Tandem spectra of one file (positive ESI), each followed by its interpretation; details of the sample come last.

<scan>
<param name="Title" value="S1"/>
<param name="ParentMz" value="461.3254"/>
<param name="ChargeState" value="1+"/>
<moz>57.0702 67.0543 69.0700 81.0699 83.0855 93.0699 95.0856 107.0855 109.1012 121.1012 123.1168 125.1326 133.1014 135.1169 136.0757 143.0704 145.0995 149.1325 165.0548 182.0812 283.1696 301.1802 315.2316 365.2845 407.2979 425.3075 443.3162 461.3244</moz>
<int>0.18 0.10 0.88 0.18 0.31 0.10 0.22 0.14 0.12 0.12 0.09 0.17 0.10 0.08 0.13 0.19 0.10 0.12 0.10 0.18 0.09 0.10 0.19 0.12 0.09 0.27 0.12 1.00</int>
<ann>"C4H9+" "C5H7+" "C5H9+" "C6H9+" "C6H11+" "C7H9+" "C7H11+" "C8H11+" "C8H13+" "" "C9H15+" "C9H17+" "C10H13+" "C10H15+" "" "C7H11O3+" "" "C11H17+" "C9H9O3+" "" "" "C19H25O3+ loss of C9H20O2" "C21H31O2+ loss of C7H14O3" "C26H37O+ loss of C2H8O4" "" "" "C28H43O4+ loss of H2O" "C28H45O5+ (precursor)"</ann>
</scan>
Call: Composition C28H45O5+; not identified further. Observed at 7.5 min.

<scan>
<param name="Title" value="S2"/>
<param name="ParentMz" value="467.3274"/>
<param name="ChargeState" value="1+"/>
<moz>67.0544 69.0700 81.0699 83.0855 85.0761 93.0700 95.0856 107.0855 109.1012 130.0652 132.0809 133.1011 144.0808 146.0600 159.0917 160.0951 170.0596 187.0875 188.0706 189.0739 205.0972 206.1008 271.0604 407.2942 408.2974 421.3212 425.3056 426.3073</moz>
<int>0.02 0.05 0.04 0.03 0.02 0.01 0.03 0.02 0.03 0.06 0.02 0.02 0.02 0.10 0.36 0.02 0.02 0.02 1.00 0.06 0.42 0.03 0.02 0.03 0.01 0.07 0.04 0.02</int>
<ann>"" "C5H9+" "" "" "" "" "" "" "" "C9H8N+" "" "" "" "C9H8NO+" "C10H11N2+" "" "" "" "C11H10NO2+" "" "C11H13N2O2+" "" "" "" "" "C28H41N2O+ loss of CH2O2" "" ""</ann>
</scan>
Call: Likely formula C29H42N2O3 ([M+H]+, ion C29H43N2O3+). Class: Carboxylic acids and derivatives. Observed at 7.8 min.

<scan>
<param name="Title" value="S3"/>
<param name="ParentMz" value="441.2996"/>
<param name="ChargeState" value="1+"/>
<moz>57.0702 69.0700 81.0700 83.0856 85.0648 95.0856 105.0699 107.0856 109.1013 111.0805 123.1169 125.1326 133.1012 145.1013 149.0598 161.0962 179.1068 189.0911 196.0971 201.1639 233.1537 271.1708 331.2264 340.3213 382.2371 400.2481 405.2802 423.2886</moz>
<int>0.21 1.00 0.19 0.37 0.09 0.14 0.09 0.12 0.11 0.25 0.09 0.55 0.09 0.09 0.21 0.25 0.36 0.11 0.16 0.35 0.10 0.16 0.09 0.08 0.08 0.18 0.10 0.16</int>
<ann>"C4H9+" "C5H9+" "C6H9+" "C6H11+" "C5H9O+" "C7H11+" "C8H9+" "C8H11+" "C8H13+" "C7H11O+" "C9H15+" "C9H17+" "C10H13+" "C11H13+" "C9H9O2+" "C11H13O+" "C11H15O2+" "C12H13O2+" "" "C15H21+" "C15H21O2+" "" "C21H31O3+ loss of C7H10O" "" "" "" "C28H37O2+ loss of 2 H2O" "C28H39O3+ loss of H2O"</ann>
</scan>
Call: Composition C28H41O4+; not identified further. Observed at 7.7 min.

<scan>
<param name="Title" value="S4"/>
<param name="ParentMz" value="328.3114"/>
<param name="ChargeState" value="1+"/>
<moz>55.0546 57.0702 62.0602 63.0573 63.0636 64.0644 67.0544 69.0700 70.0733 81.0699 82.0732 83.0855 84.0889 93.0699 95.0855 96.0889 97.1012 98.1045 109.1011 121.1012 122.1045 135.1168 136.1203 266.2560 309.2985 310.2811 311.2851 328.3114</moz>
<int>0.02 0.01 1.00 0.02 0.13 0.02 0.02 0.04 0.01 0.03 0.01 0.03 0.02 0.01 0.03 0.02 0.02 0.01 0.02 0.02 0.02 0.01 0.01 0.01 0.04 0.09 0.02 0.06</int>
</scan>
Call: Unknown. Observed at 7.6 min.

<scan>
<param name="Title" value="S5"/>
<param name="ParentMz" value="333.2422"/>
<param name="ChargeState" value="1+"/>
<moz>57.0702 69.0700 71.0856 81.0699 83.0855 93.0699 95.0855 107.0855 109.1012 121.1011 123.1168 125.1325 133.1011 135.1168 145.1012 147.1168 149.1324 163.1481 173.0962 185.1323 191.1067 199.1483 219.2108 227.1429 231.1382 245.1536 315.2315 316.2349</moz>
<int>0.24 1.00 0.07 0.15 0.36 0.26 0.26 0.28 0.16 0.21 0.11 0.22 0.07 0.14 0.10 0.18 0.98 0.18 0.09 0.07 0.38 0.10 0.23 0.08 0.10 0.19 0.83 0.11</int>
<ann>"C4H9+" "C5H9+" "C5H11+" "C6H9+" "C6H11+" "C7H9+" "C7H11+" "C8H11+" "C8H13+" "" "C9H15+" "C9H17+" "C10H13+" "C10H15+ loss of C11H18O3" "C11H13+ loss of C10H20O3" "C11H15+ loss of C10H18O3" "C11H17+ loss of C10H16O3" "C12H19+ loss of C9H14O3" "C12H13O+ loss of C9H20O2" "C14H17+ loss of C7H16O3" "C12H15O2+ loss of C9H18O" "C15H19+ loss of C6H14O3" "C16H27+ loss of C5H6O3" "" "C15H19O2+ loss of C6H14O" "C16H21O2+ loss of C5H12O" "C21H31O2+ loss of H2O" ""</ann>
</scan>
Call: Likely formula C21H32O3 ([M+H]+, ion C21H33O3+). Class: Prenol lipids. Observed at 7.6 min.
Ranked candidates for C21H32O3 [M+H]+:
Demethylincisterol A3, CC(C)C(C)C=CC(C)C1CCC2C3=CC(=O)OC3(O)CCC21C, p=0.33
Camphosterol A, CC(C=CC(C)C1CCC2C3=CC(=O)OC3CCC21C)C(C)CO, p=0.12
Fusariumin C, CCC(C)C(C)C=CC(C)C1CCC2=C(C(=O)O)C(=O)CCC21C, p=0.05
Fusosteride A, CC(C)C(C)C=CC(C)C1CCC2=C(CC(=O)O)C(=O)CCC21C, p=0.05
not listed, p=0.45

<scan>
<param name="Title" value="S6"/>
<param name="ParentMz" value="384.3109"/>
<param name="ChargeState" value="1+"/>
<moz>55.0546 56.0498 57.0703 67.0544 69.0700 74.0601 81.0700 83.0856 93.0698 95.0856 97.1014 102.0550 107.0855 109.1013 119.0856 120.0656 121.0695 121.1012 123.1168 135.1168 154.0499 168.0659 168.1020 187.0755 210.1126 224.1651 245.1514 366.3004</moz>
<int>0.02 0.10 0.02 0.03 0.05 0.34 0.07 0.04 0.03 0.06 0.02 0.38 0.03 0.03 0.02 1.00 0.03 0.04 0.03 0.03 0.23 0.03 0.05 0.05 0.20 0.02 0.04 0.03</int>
<ann>"" "C3H6N+" "" "" "C5H9+" "C3H8NO+" "C6H9+" "" "" "C7H11+" "" "C4H8NO2+" "" "" "" "C4H10NO3+" "" "" "" "" "C7H8NO3+" "" "C9H14NO2+" "" "C11H16NO3+ loss of C11H26O" "" "" ""</ann>
</scan>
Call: Composition C22H42NO4+; not identified further. Class: Carboxylic acids and derivatives. Observed at 7.5 min.

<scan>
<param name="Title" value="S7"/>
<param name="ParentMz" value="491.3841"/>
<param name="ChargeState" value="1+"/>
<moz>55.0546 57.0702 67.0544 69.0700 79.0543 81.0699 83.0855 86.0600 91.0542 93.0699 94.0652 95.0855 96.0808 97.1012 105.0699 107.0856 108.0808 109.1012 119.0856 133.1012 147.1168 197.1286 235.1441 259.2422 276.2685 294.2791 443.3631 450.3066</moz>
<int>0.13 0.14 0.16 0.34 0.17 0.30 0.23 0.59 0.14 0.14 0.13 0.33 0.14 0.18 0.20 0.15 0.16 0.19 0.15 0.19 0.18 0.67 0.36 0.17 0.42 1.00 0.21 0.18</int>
<ann>"C4H7+" "C4H9+" "C5H7+" "C5H9+" "C6H7+" "C6H9+" "C6H11+" "C4H8NO+" "C7H7+" "C7H9+" "C6H8N+" "C7H11+" "C6H10N+" "C7H13+" "C8H9+" "C8H11+" "C7H10N+" "C8H13+" "C9H11+" "C10H13+" "C11H15+" "C10H17N2O2+" "C13H19N2O2+" "C19H31+" "C19H34N+" "C19H36NO+ loss of C10H15NO3" "C28H47N2O2+ loss of CH4O2" ""</ann>
</scan>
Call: Composition C29H51N2O4+; not identified further. Observed at 7.6 min.

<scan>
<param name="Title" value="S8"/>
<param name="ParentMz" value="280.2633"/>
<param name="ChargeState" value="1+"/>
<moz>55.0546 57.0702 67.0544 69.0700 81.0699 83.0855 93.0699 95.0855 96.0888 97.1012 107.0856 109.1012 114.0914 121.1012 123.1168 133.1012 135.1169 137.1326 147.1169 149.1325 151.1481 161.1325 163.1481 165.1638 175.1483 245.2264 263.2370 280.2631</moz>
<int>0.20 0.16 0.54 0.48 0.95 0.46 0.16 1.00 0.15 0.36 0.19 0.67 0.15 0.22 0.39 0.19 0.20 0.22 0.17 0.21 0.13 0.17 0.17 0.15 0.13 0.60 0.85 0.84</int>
<ann>"C4H7+" "C4H9+" "C5H7+" "C5H9+" "C6H9+ loss of C12H25NO" "C6H11+ loss of C12H23NO" "C7H9+ loss of C11H25NO" "C7H11+ loss of C11H23NO" "" "C7H13+ loss of C11H21NO" "C8H11+ loss of C10H23NO" "C8H13+ loss of C10H21NO" "C6H12NO+ loss of C12H22" "" "C9H15+ loss of C9H19NO" "C10H13+ loss of C8H21NO" "C10H15+ loss of C8H19NO" "C10H17+ loss of C8H17NO" "C11H15+ loss of C7H19NO" "C11H17+ loss of C7H17NO" "C11H19+ loss of C7H15NO" "" "C12H19+ loss of C6H15NO" "C12H21+ loss of C6H13NO" "" "C18H29+ loss of H2O + NH3" "C18H31O+ loss of NH3" "C18H34NO+ (precursor)"</ann>
</scan>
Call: Composition C18H34NO+; not identified further. Class: Fatty Acyls. Observed at 7.6 min.

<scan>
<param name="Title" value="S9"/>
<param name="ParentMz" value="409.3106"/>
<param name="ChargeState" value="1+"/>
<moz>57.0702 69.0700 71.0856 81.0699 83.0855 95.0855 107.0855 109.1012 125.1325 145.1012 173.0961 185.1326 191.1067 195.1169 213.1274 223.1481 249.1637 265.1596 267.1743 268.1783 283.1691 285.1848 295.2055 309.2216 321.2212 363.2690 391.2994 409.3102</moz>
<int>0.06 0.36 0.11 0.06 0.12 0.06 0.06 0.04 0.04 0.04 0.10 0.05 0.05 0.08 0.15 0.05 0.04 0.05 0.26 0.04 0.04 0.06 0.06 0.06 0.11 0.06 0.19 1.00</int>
<ann>"C4H9+" "C5H9+" "C5H11+" "C6H9+" "C6H11+" "C7H11+" "C8H11+" "C8H13+" "C9H17+" "C11H13+" "C12H13O+" "C14H17+" "C12H15O2+" "C15H15+" "C15H17O+ loss of C13H24O" "C17H19+ loss of C11H22O2" "C19H21+ loss of C9H20O2" "C19H21O+ loss of C9H20O" "C19H23O+ loss of C9H18O" "" "C19H23O2+ loss of C9H18" "C19H25O2+ loss of C9H16" "C21H27O+ loss of C7H14O" "C22H29O+ loss of C6H12O" "C23H29O+ loss of C5H12O" "C26H35O+ loss of C2H6O" "C28H39O+ loss of H2O" "C28H41O2+ (precursor)"</ann>
</scan>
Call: Ion formula probably C28H41O2+. Observed at 7.7 min.

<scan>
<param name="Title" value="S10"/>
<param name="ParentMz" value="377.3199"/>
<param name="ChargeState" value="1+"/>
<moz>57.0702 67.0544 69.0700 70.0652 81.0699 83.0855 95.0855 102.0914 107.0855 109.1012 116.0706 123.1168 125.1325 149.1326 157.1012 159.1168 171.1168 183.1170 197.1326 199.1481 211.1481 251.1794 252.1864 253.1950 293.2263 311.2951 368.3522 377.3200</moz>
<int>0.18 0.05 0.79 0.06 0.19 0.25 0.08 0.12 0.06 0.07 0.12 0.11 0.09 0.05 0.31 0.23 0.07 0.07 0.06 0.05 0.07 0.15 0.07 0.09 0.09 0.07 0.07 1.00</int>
<ann>"C4H9+" "C5H7+" "C5H9+" "" "C6H9+" "C6H11+" "C7H11+" "" "C8H11+" "C8H13+" "" "C9H15+" "C9H17+" "C11H17+" "C12H13+" "C12H15+" "C13H15+" "C14H15+ loss of C14H26" "C15H17+ loss of C13H24" "C15H19+ loss of C13H22" "C16H19+ loss of C12H22" "C19H23+ loss of C9H18" "" "C19H25+ loss of C9H16" "C22H29+ loss of C6H12" "" "" "C28H41+ (precursor)"</ann>
</scan>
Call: Composition C28H41+; not identified further. Observed at 7.7 min.

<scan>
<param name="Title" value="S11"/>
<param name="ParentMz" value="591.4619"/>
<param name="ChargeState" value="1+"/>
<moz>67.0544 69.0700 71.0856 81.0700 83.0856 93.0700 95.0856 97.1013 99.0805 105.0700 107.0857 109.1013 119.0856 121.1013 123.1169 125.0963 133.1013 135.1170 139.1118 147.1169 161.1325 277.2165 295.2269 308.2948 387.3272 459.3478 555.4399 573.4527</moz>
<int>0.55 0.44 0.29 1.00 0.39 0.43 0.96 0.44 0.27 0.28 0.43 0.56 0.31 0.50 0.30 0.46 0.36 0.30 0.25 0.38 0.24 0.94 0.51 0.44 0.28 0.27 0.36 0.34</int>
<ann>"C5H7+" "C5H9+" "C5H11+" "C6H9+" "C6H11+" "C7H9+" "C7H11+" "C7H13+" "C6H11O+" "C8H9+" "C8H11+" "C8H13+" "C9H11+" "" "C9H15+" "C8H13O+" "C10H13+" "C10H15+" "C9H15O+" "C11H15+" "C12H17+" "C18H29O2+" "C18H31O3+" "" "C26H43O2+" "C29H47O4+ loss of C7H16O2" "C36H59O4+ loss of 2 H2O" "C36H61O5+ loss of H2O"</ann>
</scan>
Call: Composition C36H63O6+; not identified further. Observed at 7.8 min.

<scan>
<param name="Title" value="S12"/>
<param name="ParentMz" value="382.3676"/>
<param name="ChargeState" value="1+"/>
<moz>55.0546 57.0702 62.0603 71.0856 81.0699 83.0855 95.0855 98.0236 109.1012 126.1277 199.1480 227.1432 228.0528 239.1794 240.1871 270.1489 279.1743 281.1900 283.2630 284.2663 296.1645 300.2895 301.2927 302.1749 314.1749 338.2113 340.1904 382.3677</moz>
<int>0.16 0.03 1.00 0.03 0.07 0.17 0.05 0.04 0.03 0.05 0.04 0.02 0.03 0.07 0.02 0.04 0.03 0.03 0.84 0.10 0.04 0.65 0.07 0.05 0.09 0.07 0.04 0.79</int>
<ann>"C4H7+" "" "C2H8NO+" "" "C6H9+" "C6H11+" "C7H11+" "" "" "C8H16N+" "" "" "" "" "" "" "" "" "C18H35O2+ loss of C6H13N" "" "" "C18H38NO2+ loss of C6H10" "" "" "" "" "" "C24H48NO2+ (precursor)"</ann>
</scan>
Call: Fragments are those of a N-acylethanolamine. Mass fits NAE 22:1, C24H47NO2, as [M+H]+. Observed at 7.6 min.

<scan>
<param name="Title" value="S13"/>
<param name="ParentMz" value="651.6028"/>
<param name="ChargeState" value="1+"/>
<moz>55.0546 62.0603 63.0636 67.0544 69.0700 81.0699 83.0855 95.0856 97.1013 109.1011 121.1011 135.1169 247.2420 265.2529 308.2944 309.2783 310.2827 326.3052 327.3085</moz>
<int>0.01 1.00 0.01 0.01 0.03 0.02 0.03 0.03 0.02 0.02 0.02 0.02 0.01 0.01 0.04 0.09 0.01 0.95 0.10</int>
<ann>"" "C2H8NO+" "" "" "" "" "" "" "" "" "" "" "" "" "" "C20H37O2+" "" "C20H40NO2+" ""</ann>
</scan>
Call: Composition C40H79N2O4+; not identified further. Class: Organonitrogen compounds. Observed at 7.6 min.

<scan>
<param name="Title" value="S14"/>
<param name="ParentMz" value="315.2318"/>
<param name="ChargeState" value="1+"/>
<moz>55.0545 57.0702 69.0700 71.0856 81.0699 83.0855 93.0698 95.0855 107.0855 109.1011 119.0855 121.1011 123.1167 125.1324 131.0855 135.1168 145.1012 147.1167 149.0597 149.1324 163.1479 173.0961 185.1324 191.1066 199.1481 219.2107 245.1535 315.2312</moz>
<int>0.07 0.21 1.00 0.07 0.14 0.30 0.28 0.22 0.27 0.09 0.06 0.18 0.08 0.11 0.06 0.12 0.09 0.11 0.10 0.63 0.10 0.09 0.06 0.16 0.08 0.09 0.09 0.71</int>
<ann>"C4H7+" "C4H9+" "C5H9+" "C5H11+" "C6H9+" "C6H11+" "C7H9+" "C7H11+" "C8H11+" "C8H13+" "C9H11+ loss of C12H20O2" "" "C9H15+ loss of C12H16O2" "C9H17+ loss of C12H14O2" "C10H11+ loss of C11H20O2" "C10H15+ loss of C11H16O2" "C11H13+ loss of C10H18O2" "C11H15+ loss of C10H16O2" "C9H9O2+ loss of C12H22" "C11H17+ loss of C10H14O2" "C12H19+ loss of C9H12O2" "C12H13O+ loss of C9H18O" "C14H17+ loss of C7H14O2" "C12H15O2+ loss of C9H16" "C15H19+ loss of C6H12O2" "C16H27+ loss of C5H4O2" "C16H21O2+ loss of C5H10" "C21H31O2+ (precursor)"</ann>
</scan>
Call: Composition C21H31O2+; not identified further. Observed at 7.6 min.

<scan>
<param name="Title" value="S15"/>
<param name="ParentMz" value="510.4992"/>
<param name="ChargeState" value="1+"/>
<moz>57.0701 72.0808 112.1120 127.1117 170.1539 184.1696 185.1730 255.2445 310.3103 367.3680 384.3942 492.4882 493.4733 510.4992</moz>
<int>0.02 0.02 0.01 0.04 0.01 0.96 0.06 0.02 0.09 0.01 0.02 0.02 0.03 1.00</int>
<ann>"" "" "" "C8H15O+" "" "C11H22NO+" "" "" "C20H40NO+" "" "" "" "" "C31H64N3O2+ (precursor)"</ann>
</scan>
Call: Likely formula C31H63N3O2 ([M+H]+, ion C31H64N3O2+). Class: Fatty Acyls. Observed at 7.7 min.
Ranked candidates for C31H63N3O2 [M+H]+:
CCCCCCCCCCCCCCCC(=O)NCCCCNCCCNC(=O)CCCCCCC (in silico), p=0.20
not listed, p=0.80

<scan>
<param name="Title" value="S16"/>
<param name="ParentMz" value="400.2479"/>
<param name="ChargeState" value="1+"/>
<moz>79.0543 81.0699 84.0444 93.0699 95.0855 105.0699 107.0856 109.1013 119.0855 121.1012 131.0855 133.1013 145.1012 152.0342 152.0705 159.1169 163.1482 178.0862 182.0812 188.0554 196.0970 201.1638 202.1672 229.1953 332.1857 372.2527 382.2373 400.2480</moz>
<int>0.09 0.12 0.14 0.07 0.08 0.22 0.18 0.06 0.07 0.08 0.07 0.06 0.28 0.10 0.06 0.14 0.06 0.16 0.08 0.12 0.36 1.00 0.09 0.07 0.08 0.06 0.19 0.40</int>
<ann>"C6H7+" "C6H9+" "C4H6NO+" "C7H9+" "C7H11+" "C8H9+" "C8H11+" "C8H13+" "C9H11+" "" "C10H11+" "C10H13+" "C11H13+" "C7H6NO3+" "C8H10NO2+" "C12H15+" "C12H19+" "C10H12NO2+" "C9H12NO3+" "" "C10H14NO3+" "C15H21+ loss of C9H13NO4" "" "" "C19H26NO4+ loss of C5H8" "" "C24H32NO3+ loss of H2O" "C24H34NO4+ (precursor)"</ann>
</scan>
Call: C24H33NO4, [M+H]+: Altersetin or an isomer (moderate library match). CC=CC=CC1C=CC2CC(C)CCC2C1(C)C(O)=C1C(=O)C(C(C)O)N=C1O Ambiguous: CC=CC=CC1C=CC2CC(C)CCC2C1(C)C(=O)c1c(O)[nH]c(C(C)O)c1O fits too. (Pyrrolines). Observed at 7.7 min.

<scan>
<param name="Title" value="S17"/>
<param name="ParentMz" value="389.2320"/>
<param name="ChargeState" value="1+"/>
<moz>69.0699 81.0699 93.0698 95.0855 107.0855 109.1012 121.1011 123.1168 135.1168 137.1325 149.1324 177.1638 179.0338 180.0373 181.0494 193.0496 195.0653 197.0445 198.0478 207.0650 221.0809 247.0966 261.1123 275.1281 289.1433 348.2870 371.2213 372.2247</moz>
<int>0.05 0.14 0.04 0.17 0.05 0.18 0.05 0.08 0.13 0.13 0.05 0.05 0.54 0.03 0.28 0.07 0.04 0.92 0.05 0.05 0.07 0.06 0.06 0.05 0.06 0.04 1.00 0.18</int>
<ann>"C5H9+" "C6H9+" "" "C7H11+" "C8H11+" "C8H13+" "" "C9H15+" "C10H15+" "C10H17+" "C11H17+" "C13H21+" "C9H7O4+" "" "C9H9O4+" "C10H9O4+ loss of C13H24O" "" "C9H9O5+ loss of C14H24" "" "C11H11O4+ loss of C12H22O" "C12H13O4+ loss of C11H20O" "C14H15O4+ loss of C9H18O" "C15H17O4+ loss of C8H16O" "C16H19O4+ loss of C7H14O" "C17H21O4+ loss of C6H12O" "" "C23H31O4+ loss of H2O" ""</ann>
</scan>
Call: Composition C23H33O5+; not identified further. Observed at 7.6 min.

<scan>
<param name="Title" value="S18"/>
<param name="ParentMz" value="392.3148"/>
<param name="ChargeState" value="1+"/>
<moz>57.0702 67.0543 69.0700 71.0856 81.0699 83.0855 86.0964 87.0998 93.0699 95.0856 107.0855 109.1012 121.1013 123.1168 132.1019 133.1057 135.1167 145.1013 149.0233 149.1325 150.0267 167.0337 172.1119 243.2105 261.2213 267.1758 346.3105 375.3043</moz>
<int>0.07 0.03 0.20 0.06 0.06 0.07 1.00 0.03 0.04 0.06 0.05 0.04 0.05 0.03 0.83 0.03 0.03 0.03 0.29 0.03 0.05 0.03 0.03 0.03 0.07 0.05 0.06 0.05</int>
<ann>"" "" "" "" "C6H9+" "" "C5H12N+" "" "C7H9+" "C7H11+" "C8H11+" "C8H13+" "" "C9H15+" "C6H14NO2+" "" "C10H15+" "C11H13+" "C8H5O3+" "C11H17+" "" "" "" "C18H27+ loss of C6H15NO3" "C18H29O+ loss of C6H13NO2" "" "C23H40NO+ loss of CH2O2" ""</ann>
</scan>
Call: [M+H]+ of FA 18:3 amide of leucine, C24H41NO3; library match, given at the level the spectrum supports. Belongs to N-acyl amide. Observed at 7.7 min.

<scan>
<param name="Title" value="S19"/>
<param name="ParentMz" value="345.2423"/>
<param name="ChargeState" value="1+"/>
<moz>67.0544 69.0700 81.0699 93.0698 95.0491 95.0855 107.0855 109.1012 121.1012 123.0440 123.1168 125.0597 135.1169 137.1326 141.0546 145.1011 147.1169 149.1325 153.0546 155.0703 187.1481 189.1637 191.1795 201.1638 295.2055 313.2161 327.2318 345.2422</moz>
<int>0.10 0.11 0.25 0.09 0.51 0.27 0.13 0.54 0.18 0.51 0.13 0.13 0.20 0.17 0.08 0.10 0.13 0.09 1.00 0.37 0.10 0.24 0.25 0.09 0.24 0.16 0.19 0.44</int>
<ann>"C5H7+" "C5H9+" "C6H9+" "C7H9+" "C6H7O+" "C7H11+" "C8H11+" "C8H13+" "" "C7H7O2+" "C9H15+" "C7H9O2+" "C10H15+" "C10H17+" "C7H9O3+" "C11H13+" "C11H15+ loss of C11H18O3" "C11H17+ loss of C11H16O3" "C8H9O3+ loss of C14H24" "C8H11O3+ loss of C14H22" "C14H19+ loss of C8H14O3" "C14H21+ loss of C8H12O3" "C14H23+ loss of C8H10O3" "C15H21+ loss of C7H12O3" "C21H27O+ loss of CH6O2" "C21H29O2+ loss of CH4O" "C22H31O2+ loss of H2O" "C22H33O3+ (precursor)"</ann>
</scan>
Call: Composition C22H33O3+; not identified further. Observed at 7.6 min.

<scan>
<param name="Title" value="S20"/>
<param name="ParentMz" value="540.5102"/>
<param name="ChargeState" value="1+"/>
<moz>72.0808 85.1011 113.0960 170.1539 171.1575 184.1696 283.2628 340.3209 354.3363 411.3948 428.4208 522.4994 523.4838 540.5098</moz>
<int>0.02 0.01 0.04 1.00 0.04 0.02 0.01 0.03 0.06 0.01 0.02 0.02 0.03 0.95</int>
<ann>"" "" "C7H13O+" "C10H20NO+" "" "" "" "" "C22H44NO2+ loss of C10H22N2O" "" "" "" "" "C32H66N3O3+ (precursor)"</ann>
</scan>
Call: Ion formula probably C32H66N3O3+. Observed at 7.7 min.

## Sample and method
Species: Alternaria
Instrument: Q Exactive
Extract: ethyl acetate
Time: 3 weeks
Method: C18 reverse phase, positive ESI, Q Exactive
Material: fungal culture extract
Project: Chemical and Genetic Fungal Diversity
Tags: LCMS, ALTERNARIA
MassIVE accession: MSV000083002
